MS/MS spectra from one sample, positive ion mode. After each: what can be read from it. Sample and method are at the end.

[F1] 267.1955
<p m="57.070" h="33"/> "C4H9+"; <p m="67.054" h="35"/> "C5H7+"; <p m="69.070" h="23"/> "C5H9+"; <p m="71.086" h="25"/> "C5H11+"; <p m="79.054" h="21"/> "C6H7+"; <p m="81.034" h="33"/> "C5H5O+"; <p m="81.070" h="51"/> "C6H9+"; <p m="83.049" h="23"/> "C5H7O+"; <p m="83.086" h="20"/> "C6H11+"; <p m="85.065" h="40"/> "C5H9O+"; <p m="93.070" h="25"/> "C7H9+"; <p m="95.049" h="34"/> "C6H7O+"; <p m="95.085" h="55"/> "C7H11+"; <p m="97.065" h="21"/> "C6H9O+"; <p m="97.101" h="19"/> "C7H13+"; <p m="99.044" h="20"/>; <p m="99.080" h="24"/> "C6H11O+"; <p m="105.070" h="28"/> "C8H9+"; <p m="107.049" h="50"/> "C7H7O+"; <p m="107.086" h="31"/> "C8H11+"; <p m="109.065" h="23"/> "C7H9O+"; <p m="109.101" h="33"/> "C8H13+"; <p m="111.080" h="28"/>; <p m="119.085" h="29"/> "C9H11+"; <p m="121.101" h="22"/> "C9H13+"; <p m="123.080" h="52"/> "C8H11O+"; <p m="125.096" h="21"/> "C8H13O+"; <p m="133.101" h="25"/> "C10H13+"; <p m="137.096" h="53"/> "C9H13O+"; <p m="147.117" h="34"/> "C11H15+"; <p m="151.112" h="25"/> "C10H15O+"; <p m="165.127" h="19"/> "C11H17O+"; <p m="209.117" h="44"/>; <p m="249.148" h="25"/>; <p m="249.185" h="92"/> "C16H25O2+ loss of H2O"; <p m="267.195" h="100"/> "C16H27O3+ (precursor)"
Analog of FA 18:3;O; mass difference -28.0313, -C2H4. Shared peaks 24, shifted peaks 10. That gives C16H26O3 ([M+H]+). The link is tentative. Retention time: 5.3 min.

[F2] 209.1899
<p m="57.070" h="17"/> "C4H9+"; <p m="67.055" h="10"/> "C5H7+"; <p m="69.034" h="10"/> "C4H5O+"; <p m="69.070" h="13"/> "C5H9+"; <p m="71.049" h="21"/> "C4H7O+"; <p m="81.070" h="18"/> "C6H9+"; <p m="83.086" h="16"/> "C6H11+"; <p m="85.065" h="11"/> "C5H9O+"; <p m="85.101" h="24"/> "C6H13+"; <p m="93.070" h="22"/> "C7H9+"; <p m="95.085" h="41"/> "C7H11+"; <p m="97.065" h="11"/> "C6H9O+"; <p m="99.044" h="16"/>; <p m="99.080" h="12"/> "C6H11O+"; <p m="105.070" h="8"/> "C8H9+"; <p m="107.085" h="31"/> "C8H11+"; <p m="109.101" h="24"/> "C8H13+"; <p m="111.080" h="11"/> "C7H11O+ loss of C7H14"; <p m="121.101" h="23"/> "C9H13+ loss of C5H12O"; <p m="123.080" h="38"/> "C8H11O+ loss of C6H14"; <p m="125.096" h="23"/> "C8H13O+ loss of C6H12"; <p m="131.085" h="9"/>; <p m="133.101" h="16"/>; <p m="135.080" h="10"/>; <p m="135.117" h="36"/> "C10H15+ loss of C4H10O"; <p m="139.111" h="9"/> "C9H15O+ loss of C5H10"; <p m="149.096" h="9"/>; <p m="149.132" h="15"/> "C11H17+ loss of C3H8O"; <p m="151.112" h="42"/> "C10H15O+ loss of C4H10"; <p m="153.127" h="22"/> "C10H17O+ loss of C4H8"; <p m="163.111" h="8"/>; <p m="167.143" h="15"/> "C11H19O+ loss of C3H6"; <p m="173.132" h="10"/>; <p m="191.142" h="14"/>; <p m="191.179" h="8"/> "C14H23+ loss of H2O"; <p m="209.190" h="100"/> "C14H25O+ (precursor)"
Ion formula C14H25O+; adduct and structure open. Retention time: 5.4 min.

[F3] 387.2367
<p m="55.055" h="39"/> "C4H7+"; <p m="67.054" h="12"/> "C5H7+"; <p m="69.034" h="7"/> "C4H5O+"; <p m="69.070" h="8"/> "C5H9+"; <p m="79.054" h="26"/> "C6H7+"; <p m="81.070" h="15"/> "C6H9+"; <p m="83.049" h="6"/> "C5H7O+"; <p m="83.086" h="32"/> "C6H11+"; <p m="93.070" h="5"/> "C7H9+"; <p m="95.085" h="7"/> "C7H11+"; <p m="97.101" h="99"/> "C7H13+"; <p m="107.085" h="33"/> "C8H11+"; <p m="109.101" h="4"/> "C8H13+"; <p m="111.080" h="5"/> "C7H11O+"; <p m="125.096" h="100"/> "C8H13O+"; <p m="135.080" h="7"/> "C9H11O+"; <p m="143.107" h="14"/> "C8H15O2+"; <p m="153.091" h="8"/> "C9H13O2+"; <p m="171.101" h="12"/> "C9H15O3+"; <p m="189.112" h="58"/> "C9H17O4+"; <p m="199.132" h="7"/> "C11H19O3+"; <p m="227.127" h="12"/> "C12H19O4+"; <p m="245.138" h="6"/> "C12H21O5+"; <p m="369.229" h="9"/>; <p m="387.241" h="37"/> "C20H35O7+ (precursor)"
Ion formula C20H35O7+; adduct and structure open. Retention time: 5.4 min.

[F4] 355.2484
<p m="55.055" h="36"/> "C4H7+"; <p m="57.034" h="8"/> "C3H5O+"; <p m="67.054" h="21"/> "C5H7+"; <p m="69.070" h="17"/> "C5H9+"; <p m="71.086" h="24"/> "C5H11+"; <p m="79.054" h="16"/> "C6H7+"; <p m="81.070" h="20"/> "C6H9+"; <p m="83.086" h="88"/> "C6H11+"; <p m="86.060" h="13"/>; <p m="93.070" h="22"/> "C7H9+"; <p m="95.049" h="11"/> "C6H7O+"; <p m="95.085" h="34"/> "C7H11+"; <p m="97.101" h="50"/> "C7H13+"; <p m="99.080" h="22"/> "C6H11O+"; <p m="107.086" h="24"/> "C8H11+"; <p m="109.101" h="19"/> "C8H13+"; <p m="111.080" h="44"/> "C7H11O+"; <p m="119.086" h="21"/> "C9H11+"; <p m="121.101" h="10"/> "C9H13+"; <p m="123.081" h="10"/> "C8H11O+"; <p m="125.096" h="69"/> "C8H13O+"; <p m="129.091" h="32"/> "C7H13O2+"; <p m="135.081" h="9"/> "C9H11O+"; <p m="137.096" h="13"/> "C9H13O+"; <p m="139.075" h="34"/> "C8H11O2+"; <p m="145.101" h="20"/> "C11H13+"; <p m="151.112" h="33"/> "C10H15O+"; <p m="153.091" h="11"/> "C9H13O2+"; <p m="155.107" h="15"/> "C9H15O2+"; <p m="157.086" h="17"/> "C8H13O3+"; <p m="165.128" h="9"/> "C11H17O+"; <p m="175.096" h="57"/> "C8H15O4+"; <p m="189.112" h="41"/> "C9H17O4+"; <p m="263.200" h="72"/> "C17H27O2+ loss of C3H8O3"; <p m="281.211" h="100"/> "C17H29O3+ loss of C3H6O2"; <p m="355.249" h="21"/> "C20H35O5+ (precursor)"
Ion formula C20H35O5+; adduct and structure open. Another ion of the same compound would help confirm this. Retention time: 5.3 min.

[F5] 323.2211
<p m="67.055" h="11"/> "C5H7+"; <p m="71.049" h="8"/> "C4H7O+"; <p m="71.086" h="10"/> "C5H11+"; <p m="79.054" h="10"/> "C6H7+"; <p m="81.070" h="17"/> "C6H9+"; <p m="91.054" h="13"/> "C7H7+"; <p m="93.070" h="20"/> "C7H9+"; <p m="95.086" h="23"/> "C7H11+"; <p m="99.080" h="12"/> "C6H11O+"; <p m="105.070" h="18"/> "C8H9+"; <p m="107.085" h="17"/> "C8H11+"; <p m="109.065" h="9"/> "C7H9O+"; <p m="109.101" h="14"/> "C8H13+"; <p m="119.085" h="20"/> "C9H11+"; <p m="121.101" h="17"/> "C9H13+"; <p m="131.085" h="11"/> "C10H11+"; <p m="133.101" h="40"/> "C10H13+"; <p m="135.081" h="10"/> "C9H11O+"; <p m="135.117" h="14"/> "C10H15+"; <p m="143.085" h="10"/> "C11H11+"; <p m="145.101" h="16"/> "C11H13+"; <p m="147.117" h="40"/> "C11H15+"; <p m="153.091" h="22"/> "C9H13O2+"; <p m="157.101" h="21"/> "C12H13+"; <p m="161.133" h="8"/> "C12H17+"; <p m="169.086" h="9"/> "C9H13O3+"; <p m="171.117" h="29"/> "C13H15+"; <p m="175.111" h="8"/> "C12H15O+"; <p m="185.132" h="8"/>; <p m="187.148" h="16"/> "C14H19+"; <p m="189.164" h="79"/> "C14H21+"; <p m="203.179" h="30"/> "C15H23+"; <p m="213.164" h="74"/> "C16H21+"; <p m="231.174" h="100"/> "C16H23O+ loss of C3H8O3"; <p m="305.210" h="11"/> "C19H29O3+ loss of H2O"; <p m="323.220" h="69"/> "C19H31O4+ (precursor)"
Ion formula C19H31O4+; adduct and structure open. Retention time: 5.4 min.

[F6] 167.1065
<p m="55.018" h="7"/> "C3H3O+"; <p m="55.055" h="13"/> "C4H7+"; <p m="57.034" h="6"/> "C3H5O+"; <p m="57.070" h="5"/> "C4H9+"; <p m="67.055" h="8"/> "C5H7+"; <p m="69.034" h="8"/> "C4H5O+ loss of C6H10O"; <p m="69.070" h="8"/> "C5H9+ loss of C5H6O2"; <p m="71.049" h="4"/> "C4H7O+ loss of C6H8O"; <p m="79.054" h="23"/> "C6H7+ loss of C4H8O2"; <p m="81.034" h="11"/> "C5H5O+ loss of C5H10O"; <p m="81.070" h="14"/> "C6H9+ loss of C4H6O2"; <p m="83.049" h="75"/> "C5H7O+ loss of C5H8O"; <p m="84.960" h="27"/>; <p m="85.065" h="6"/> "C5H9O+ loss of C5H6O"; <p m="91.054" h="9"/> "C7H7+ loss of C3H8O2"; <p m="93.070" h="32"/> "C7H9+ loss of C3H6O2"; <p m="95.049" h="27"/> "C6H7O+ loss of C4H8O"; <p m="95.085" h="10"/> "C7H11+ loss of C3H4O2"; <p m="97.028" h="7"/> "C5H5O2+ loss of C5H10"; <p m="97.064" h="9"/> "C6H9O+ loss of C4H6O"; <p m="102.970" h="8"/>; <p m="105.070" h="7"/> "C8H9+ loss of C2H6O2"; <p m="107.049" h="18"/> "C7H7O+ loss of C3H8O"; <p m="107.085" h="28"/> "C8H11+ loss of C2H4O2"; <p m="109.065" h="12"/> "C7H9O+ loss of C3H6O"; <p m="111.044" h="53"/> "C6H7O2+ loss of C4H8"; <p m="111.080" h="4"/> "C7H11O+ loss of C3H4O"; <p m="121.065" h="5"/> "C8H9O+ loss of C2H6O"; <p m="121.101" h="21"/> "C9H13+ loss of CH2O2"; <p m="125.096" h="5"/> "C8H13O+ loss of C2H2O"; <p m="131.085" h="23"/> "C10H11+ loss of 2 H2O"; <p m="139.111" h="8"/> "C9H15O+ loss of CO"; <p m="143.967" h="4"/>; <p m="149.096" h="24"/> "C10H13O+ loss of H2O"; <p m="149.133" h="5"/>; <p m="167.106" h="100"/> "C10H15O2+ (precursor)"
Likely formula C10H14O2 ([M+H]+, ion C10H15O2+). Retention time: 5.3 min.

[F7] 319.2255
<p m="67.054" h="12"/> "C5H7+"; <p m="71.086" h="24"/> "C5H11+"; <p m="79.054" h="14"/> "C6H7+"; <p m="81.070" h="20"/> "C6H9+"; <p m="87.044" h="8"/> "C4H7O2+"; <p m="91.054" h="12"/> "C7H7+"; <p m="93.070" h="26"/> "C7H9+"; <p m="95.085" h="14"/> "C7H11+"; <p m="99.080" h="20"/> "C6H11O+"; <p m="105.070" h="18"/> "C8H9+"; <p m="107.085" h="16"/> "C8H11+"; <p m="109.065" h="10"/> "C7H9O+"; <p m="117.070" h="20"/> "C9H9+"; <p m="119.085" h="18"/> "C9H11+"; <p m="121.101" h="10"/> "C9H13+"; <p m="129.070" h="11"/> "C10H9+"; <p m="131.085" h="16"/> "C10H11+"; <p m="133.101" h="19"/> "C10H13+"; <p m="143.085" h="13"/> "C11H11+"; <p m="145.101" h="28"/> "C11H13+"; <p m="147.117" h="9"/> "C11H15+"; <p m="149.133" h="12"/> "C11H17+"; <p m="159.117" h="15"/> "C12H15+"; <p m="169.101" h="14"/> "C13H13+"; <p m="185.096" h="8"/>; <p m="185.132" h="20"/> "C14H17+"; <p m="187.112" h="21"/> "C13H15O+"; <p m="189.163" h="24"/> "C14H21+"; <p m="199.111" h="10"/>; <p m="203.143" h="16"/> "C14H19O+"; <p m="205.122" h="45"/> "C13H17O2+"; <p m="241.195" h="9"/> "C18H25+ loss of C2H6O3"; <p m="265.195" h="8"/> "C20H25+ loss of 3 H2O"; <p m="283.204" h="16"/>; <p m="301.216" h="59"/> "C20H29O2+ loss of H2O"; <p m="319.225" h="100"/> "C20H31O3+ (precursor)"
Ion formula C20H31O3+; adduct and structure open. Retention time: 5.3 min.

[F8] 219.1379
<p m="55.055" h="8"/> "C4H7+"; <p m="67.055" h="22"/> "C5H7+"; <p m="79.054" h="10"/> "C6H7+"; <p m="81.070" h="12"/> "C6H9+"; <p m="85.065" h="4"/> "C5H9O+"; <p m="91.054" h="100"/> "C7H7+"; <p m="93.070" h="13"/> "C7H9+"; <p m="95.049" h="5"/> "C6H7O+"; <p m="95.086" h="9"/> "C7H11+"; <p m="101.059" h="4"/> "C5H9O2+"; <p m="105.070" h="30"/> "C8H9+"; <p m="107.085" h="5"/> "C8H11+"; <p m="117.070" h="49"/> "C9H9+"; <p m="119.085" h="38"/> "C9H11+"; <p m="121.065" h="5"/> "C8H9O+ loss of C6H10O"; <p m="121.101" h="4"/> "C9H13+ loss of C5H6O2"; <p m="129.070" h="14"/> "C10H9+ loss of C4H10O2"; <p m="131.085" h="49"/> "C10H11+ loss of C4H8O2"; <p m="133.101" h="10"/> "C10H13+ loss of C4H6O2"; <p m="135.080" h="5"/> "C9H11O+ loss of C5H8O"; <p m="141.070" h="40"/> "C11H9+ loss of C3H10O2"; <p m="145.101" h="19"/> "C11H13+ loss of C3H6O2"; <p m="155.085" h="12"/> "C12H11+ loss of C2H8O2"; <p m="157.101" h="53"/> "C12H13+ loss of C2H6O2"; <p m="159.080" h="5"/> "C11H11O+ loss of C3H8O"; <p m="159.117" h="56"/> "C12H15+ loss of C2H4O2"; <p m="173.096" h="4"/> "C12H13O+ loss of C2H6O"; <p m="173.132" h="24"/> "C13H17+ loss of CH2O2"; <p m="183.117" h="67"/> "C14H15+ loss of 2 H2O"; <p m="201.127" h="45"/> "C14H17O+ loss of H2O"; <p m="219.138" h="92"/> "C14H19O2+ (precursor)"
Ion formula C14H19O2+; adduct and structure open. Retention time: 5.4 min.

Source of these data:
Source given for the study: environmental samples
Acquired on: Q Exactive
Study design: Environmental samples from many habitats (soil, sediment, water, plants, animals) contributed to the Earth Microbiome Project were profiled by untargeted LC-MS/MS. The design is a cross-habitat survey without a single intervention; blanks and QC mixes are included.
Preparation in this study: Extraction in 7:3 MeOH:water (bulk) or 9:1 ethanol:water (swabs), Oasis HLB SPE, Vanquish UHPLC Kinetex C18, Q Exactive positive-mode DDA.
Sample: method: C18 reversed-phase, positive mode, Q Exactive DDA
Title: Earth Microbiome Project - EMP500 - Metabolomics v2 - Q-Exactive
